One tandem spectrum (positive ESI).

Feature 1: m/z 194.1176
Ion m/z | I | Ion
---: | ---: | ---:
107.0492 | 0.049 | C7H7O+ (C4H9NO lost)
120.0526 | 0.044 | 
121.0648 | 0.696 | C8H9O+ (C3H7NO lost)
135.0441 | 0.124 | 
149.0598 | 1.000 | C9H9O2+ (C2H7N lost)
151.0754 | 0.051 | 
167.0704 | 0.160 | 
194.1176 | 0.876 | C11H16NO2+ (precursor)
What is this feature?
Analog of 4-Hydroxyamphetamine (CC(N)Cc1ccc(O)cc1); mass difference +42.0106, +C2H2O. Likely C11H15NO2, observed as [M+H]+. The scaffold is a hypothesis. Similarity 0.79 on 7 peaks. Observed at 0.6 min.

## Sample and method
Source given for the study: environmental samples
Mass spectrometer: Q Exactive
Preparation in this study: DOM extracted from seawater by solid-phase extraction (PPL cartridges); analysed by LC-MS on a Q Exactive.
Sample: method: Q Exactive LC-MS; setting: coral reef; material: coral reef seawater dissolved organic matter; extract: solid-phase extraction (PPL)
Study: DOM - Curacao Coral Reef
Tags: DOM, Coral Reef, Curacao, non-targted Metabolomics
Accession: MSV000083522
